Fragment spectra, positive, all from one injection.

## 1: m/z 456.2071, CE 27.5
strong (>30%): 145.0858 [C7H13O3+]
medium (5-30%): 69.0342 [C4H5O+] 81.0705 [C6H9+] 85.0289 [C4H5O2+] 97.0288 [C5H5O2+] 99.0809 [C6H11O+] 109.0651 [C7H9O+] 127.0754 [C7H11O2+] 145.0498 [C6H9O4+]
weak (<5%): 57.0342 [C3H5O+] 70.0659 71.0864 [C5H11+] 87.0447 [C4H7O2+] 115.0390 127.0388 133.0496 [C5H9O4+] 163.0599 307.1385 [C13H23O8+]
Likely formula C18H30O12 ([M+NH4]+, ion C18H34NO12+).

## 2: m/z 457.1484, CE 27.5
strong (>30%): 457.1487 [C24H25O9+ (precursor)]
medium (5-30%): 178.0622 [C10H10O3+•] 179.0703 [C10H11O3+] 193.0856 [C11H13O3+] 209.1533 360.0835 [C18H16O8+•] 361.0910 [C18H17O8+ loss of C6H8O] 373.0911 [C19H17O8+ loss of C5H8O] 399.1068 [C21H19O8+ loss of C3H6O] 413.1212 439.1382 [C24H23O8+ loss of H2O]
weak (<5%): 109.0650 [C7H9O+] 151.0752 [C9H11O2+] 163.0387 [C9H7O3+] 207.0288 [C10H7O5+] 245.0436 [C13H9O5+] 329.0659 [C17H13O7+] 343.0444 [C17H11O8+]
Tentative composition C24H25O9+.

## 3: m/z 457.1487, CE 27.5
strong (>30%): 457.1487 [C24H25O9+ (precursor)]
medium (5-30%): 97.0652 [C6H9O+] 178.0623 [C10H10O3+•] 331.0445 [C16H11O8+] 346.0677 [C17H14O8+•] 361.0910 [C18H17O8+ loss of C6H8O] 427.1019 [C22H19O9+ loss of C2H6]
weak (<5%): 67.0550 [C5H7+] 69.0706 [C5H9+] 79.0548 [C6H7+] 163.0391 [C9H7O3+] 168.0054 179.0702 [C10H11O3+] 185.0080 [C7H5O6+] 186.0157 [C7H6O6+•] 303.0510 [C15H11O7+] 331.0810 [C17H15O7+] 442.1270 [C23H22O9+•]
Tentative composition C24H25O9+.

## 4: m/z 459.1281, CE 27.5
strong (>30%): 309.0753 [C18H13O5+] 339.0859 [C19H15O6+] 363.0859 [C21H15O6+ loss of C2H8O4]
medium (5-30%): 147.0439 [C9H7O2+] 165.0181 [C8H5O4+] 173.1325 174.1357 183.0285 [C8H7O5+] 307.0958 [C19H15O4+] 321.0751 [C19H13O5+] 335.0908 [C20H15O5+] 349.1063 [C21H17O5+] 375.0858 [C22H15O6+ loss of CH8O4] 387.0860 [C23H15O6+ loss of H8O4] 393.0965 [C22H17O7+ loss of CH6O3] 405.0962 [C23H17O7+ loss of 3 H2O] 423.1071 [C23H19O8+ loss of 2 H2O] 441.1183 [C23H21O9+ loss of H2O]
Level 3: related to the [M+H-H2O]+ ion of Eriodictyol-7-O-glucoside, O=C1CC(c2ccc(O)c(O)c2)Oc2cc(OC3OC(CO)C(O)C(O)C3O)cc(O)c21, with +C2H2 (+26.0157 Da). Ion formula C23H23O10+. Suggests C2H2 more (two carbons and a double bond). The scaffold is a hypothesis.

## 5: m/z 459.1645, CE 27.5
strong (>30%): 315.0496 [C16H11O7+] 345.0965 [C18H17O7+] 459.1649 [C24H27O9+ (precursor)]
medium (5-30%): 67.0550 [C5H7+] 79.0549 [C6H7+] 81.0341 [C5H5O+] 81.0705 [C6H9+] 91.0547 [C7H7+] 97.0652 [C6H9O+] 105.0702 [C8H9+] 178.0624 255.0288 287.0547 [C15H11O6+] 330.0728 [C17H14O7+•] 441.1547 [C24H25O8+ loss of H2O]
weak (<5%): 300.0267 367.2269 411.1072 [C22H19O8+ loss of C2H8O]
Likely formula C24H26O9 ([M+H]+, ion C24H27O9+).

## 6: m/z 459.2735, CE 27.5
strong (>30%): 55.0550 [C4H7+] 67.0550 [C5H7+] 79.0548 [C6H7+] 81.0704 [C6H9+] 91.0547 [C7H7+] 93.0703 [C7H9+] 97.1015 [C7H13+] 105.0702 [C8H9+] 107.0857 [C8H11+] 117.0701 [C9H9+] 125.0961 [C8H13O+] 131.0855 [C10H11+] 215.1428 [C15H19O+] 367.2263 [C24H31O3+ loss of C3H8O3] 441.2634 [C27H37O5+ loss of H2O] 459.2729 [C27H39O6+ (precursor)]
medium (5-30%): 189.1121 [C9H17O4+] 385.2369 [C24H33O4+ loss of C3H6O2]
Ion formula C27H39O6+; adduct and structure open.

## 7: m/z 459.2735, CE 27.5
strong (>30%): 55.0550 [C4H7+] 67.0549 [C5H7+] 79.0548 [C6H7+] 81.0340 [C5H5O+] 81.0704 [C6H9+] 91.0546 [C7H7+] 145.0647 [C10H9O+] 193.1221 [C12H17O2+] 367.2261 [C24H31O3+ loss of C3H8O3] 385.2372 [C24H33O4+ loss of C3H6O2] 459.2731 [C27H39O6+ (precursor)]
medium (5-30%): 83.0860 [C6H11+] 93.0704 [C7H9+] 95.0495 [C6H7O+] 105.0702 [C8H9+] 107.0493 [C7H7O+] 273.1482 [C17H21O3+] 349.2154 [C24H29O2+]
Ion formula C27H39O6+; adduct and structure open.

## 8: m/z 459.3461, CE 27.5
strong (>30%): 55.0550 [C4H7+] 57.0707 [C4H9+] 67.0549 [C5H7+] 69.0706 [C5H9+] 71.0862 [C5H11+] 81.0704 [C6H9+] 83.0862 [C6H11+] 93.0702 [C7H9+] 95.0859 [C7H11+] 107.0858 [C8H11+] 109.1014 [C8H13+] 119.0852 [C9H11+] 121.1013 [C9H13+] 125.0598 [C7H9O2+] 127.0392 [C6H7O3+] 149.1323 [C11H17+] 275.2730 [C20H35+]
medium (5-30%): 123.1173 [C9H15+]
Ion formula C29H47O4+; adduct and structure open. Class: Prenol lipids.

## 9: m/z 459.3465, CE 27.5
strong (>30%): 165.0910 [C10H13O2+]
medium (5-30%): 67.0550 [C5H7+] 109.1014 [C8H13+] 137.0960 [C9H13O+]
weak (<5%): 55.0550 69.0706 79.0548 81.0341 [C5H5O+] 81.0705 [C6H9+] 91.0546 93.0705 95.0860 105.0702 107.0857 119.0855 [C9H11+] 122.0729 166.0942 193.1221
Ion formula C29H47O4+; adduct and structure open. Class: Prenol lipids.

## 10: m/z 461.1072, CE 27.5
strong (>30%): 461.1072 [C22H21O11+ (precursor)]
medium (5-30%): 178.0623 [C10H10O3+•] 179.0699 [C10H11O3+] 209.0808 [C11H13O4+] 295.0591 [C17H11O5+] 310.0823 [C18H14O5+•] 338.0786 [C19H14O6+•] 347.0766 [C17H15O8+] 366.0728 [C20H14O7+•] 369.0971 [C20H17O7+ loss of C2H4O4] 397.0918 [C21H17O8+ loss of CH2O2 + H2O] 433.1132 [C21H21O10+ loss of CO] 443.0965 [C22H19O10+ loss of H2O]
weak (<5%): 191.0698 [C11H11O3+] 195.0644 [C10H11O4+] 351.0495 [C19H11O7+] 371.0761 [C19H15O8+ loss of C3H6O3] 415.1019 [C21H19O9+ loss of CH2O2]
Ion formula C22H21O11+; adduct and structure open.

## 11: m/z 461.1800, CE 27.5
strong (>30%): 313.1063 [C18H17O5+] 443.1695 [C24H27O8+ loss of H2O]
medium (5-30%): 79.0547 [C6H7+] 81.0704 [C6H9+] 91.0545 [C7H7+] 178.0621 [C10H10O3+•] 181.0853 [C10H13O3+] 283.0600 [C16H11O5+] 285.1113 [C17H17O4+] 298.0825 [C17H14O5+•] 303.0864 [C16H15O6+] 335.0906 355.1533 [C21H23O5+] 365.1386 [C22H21O5+ loss of C2H8O4] 401.1590 [C22H25O7+ loss of C2H4O2] 411.1430 [C23H23O7+ loss of CH6O2] 415.1747 [C23H27O7+ loss of CH2O2] 429.1534 [C23H25O8+ loss of CH4O]
Ion formula C24H29O9+; adduct and structure open.

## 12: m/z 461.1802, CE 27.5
strong (>30%): 79.0548 [C6H7+] 81.0705 [C6H9+] 91.0547 [C7H7+] 105.0702 [C8H9+] 117.0702 [C9H9+] 149.0597 [C9H9O2+] 151.0753 [C9H11O2+] 168.0782 [C9H12O3+•] 181.0856 [C10H13O3+] 205.0856 [C12H13O3+] 219.0648 [C12H11O4+] 313.1060 [C18H17O5+] 369.1334 [C21H21O6+ loss of C3H8O3] 383.1504 401.1597 [C22H25O7+ loss of C2H4O2] 429.1541 [C23H25O8+ loss of CH4O] 443.1697 [C24H27O8+ loss of H2O] 461.1797 [C24H29O9+ (precursor)]
Ion formula C24H29O9+; adduct and structure open.

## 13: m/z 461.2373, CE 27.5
strong (>30%): 69.0342 [C4H5O+] 69.0706 [C5H9+] 81.0341 [C5H5O+] 81.0704 [C6H9+] 85.0289 [C4H5O2+] 87.0082 [C3H3O3+] 95.0860 [C7H11+] 97.0288 [C5H5O2+] 99.0808 [C6H11O+] 109.0286 [C6H5O2+] 121.1012 [C9H13+] 127.0390 [C6H7O3+] 145.0494 [C6H9O4+] 159.0286 [C6H7O5+] 177.1636 [C13H21+] 195.1741 [C13H23O+] 213.1846 [C13H25O2+]
medium (5-30%): 107.0858 [C8H11+]
Ion formula C22H37O10+; adduct and structure open.

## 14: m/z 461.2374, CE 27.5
strong (>30%): 69.0342 [C4H5O+] 69.0706 [C5H9+] 81.0341 [C5H5O+] 85.0290 [C4H5O2+] 87.0082 [C3H3O3+] 95.0859 [C7H11+] 97.0287 [C5H5O2+] 99.0808 [C6H11O+] 109.0286 [C6H5O2+] 121.1014 [C9H13+] 127.0390 [C6H7O3+] 145.0494 [C6H9O4+] 159.0287 [C6H7O5+] 177.1636 [C13H21+] 195.1742 [C13H23O+] 213.1846 [C13H25O2+]
medium (5-30%): 81.0705 [C6H9+] 105.0185 [C3H5O4+]
Ion formula C22H37O10+; adduct and structure open.

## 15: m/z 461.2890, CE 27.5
strong (>30%): 67.0550 [C5H7+] 79.0548 [C6H7+] 81.0341 [C5H5O+] 81.0704 [C6H9+] 91.0547 [C7H7+] 93.0703 [C7H9+] 95.0496 [C6H7O+] 105.0702 [C8H9+] 369.2423 [C24H33O3+ loss of C3H8O3] 443.2788 [C27H39O5+ loss of H2O] 461.2890 [C27H41O6+ (precursor)]
medium (5-30%): 55.0550 [C4H7+] 83.0861 [C6H11+] 95.0860 [C7H11+] 107.0857 [C8H11+] 119.0856 [C9H11+] 131.0855 [C10H11+] 387.2522 [C24H35O4+ loss of C3H6O2]
Ion formula C27H41O6+; adduct and structure open.

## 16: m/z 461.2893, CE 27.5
strong (>30%): 55.0550 [C4H7+] 67.0549 [C5H7+] 79.0548 [C6H7+] 81.0704 [C6H9+] 91.0546 [C7H7+] 93.0703 [C7H9+] 95.0859 [C7H11+] 105.0701 [C8H9+] 117.0700 [C9H9+] 119.0856 [C9H11+] 129.0699 [C10H9+] 131.0854 [C10H11+] 143.0853 [C11H11+] 351.2314 [C24H31O2+] 369.2418 [C24H33O3+ loss of C3H8O3] 387.2523 [C24H35O4+ loss of C3H6O2] 443.2789 [C27H39O5+ loss of H2O] 461.2890 [C27H41O6+ (precursor)]
Ion formula C27H41O6+; adduct and structure open.

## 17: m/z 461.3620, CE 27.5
strong (>30%): 55.0551 [C4H7+] 57.0706 [C4H9+] 67.0549 [C5H7+] 69.0706 [C5H9+] 71.0499 [C4H7O+] 81.0705 [C6H9+] 83.0860 [C6H11+] 95.0860 [C7H11+] 97.1014 [C7H13+] 109.1015 [C8H13+] 125.0598 [C7H9O2+] 127.0392 [C6H7O3+] 137.0596 [C8H9O2+] 167.0697 [C9H11O3+]
medium (5-30%): 79.0547 [C6H7+] 111.1170 [C8H15+] 121.1018 [C9H13+] 123.1168 [C9H15+]
Ion formula C29H49O4+; adduct and structure open.

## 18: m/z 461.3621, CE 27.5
strong (>30%): 57.0707 [C4H9+] 69.0706 [C5H9+] 71.0863 [C5H11+] 81.0705 [C6H9+] 95.0860 [C7H11+] 105.0702 [C8H9+] 107.0494 [C7H7O+] 133.1013 [C10H13+] 425.3413 [C29H45O2+ loss of 2 H2O] 443.3519 [C29H47O3+ loss of H2O]
medium (5-30%): 55.0551 [C4H7+] 67.0551 [C5H7+] 83.0861 [C6H11+] 93.0704 [C7H9+] 107.0857 [C8H11+] 109.1015 [C8H13+] 119.0858 [C9H11+] 145.1009 [C11H13+]
Ion formula C29H49O4+; adduct and structure open. Class: Steroids and steroid derivatives.

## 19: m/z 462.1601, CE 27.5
strong (>30%): 150.0548 [C8H8NO2+] 168.0654 [C8H10NO3+]
medium (5-30%): 94.0655 [C6H8N+]
weak (<5%): 106.0652 122.0601 [C7H8NO+]
Ion formula C19H28NO12+; adduct and structure open. Class: Pyridines and derivatives.

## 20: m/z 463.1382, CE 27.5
strong (>30%): 255.0648 [C15H11O4+] 283.0598 [C16H11O5+] 445.1279 [C26H21O7+ loss of H2O] 463.1403 [C26H23O8+ (precursor)]
medium (5-30%): 67.0542 [C5H7+] 79.0540 [C6H7+] 81.0696 [C6H9+] 91.0547 [C7H7+] 93.0703 [C7H9+] 105.0702 [C8H9+] 146.0359 161.0595 [C10H9O2+] 171.0803 [C12H11O+] 284.0672 [C16H12O5+•] 285.0752 [C16H13O5+] 433.1288 [C25H21O7+ loss of CH2O]
weak (<5%): 107.0860 [C8H11+] 433.0574
Ion formula C26H23O8+; adduct and structure open. Class: Isoflavonoids.
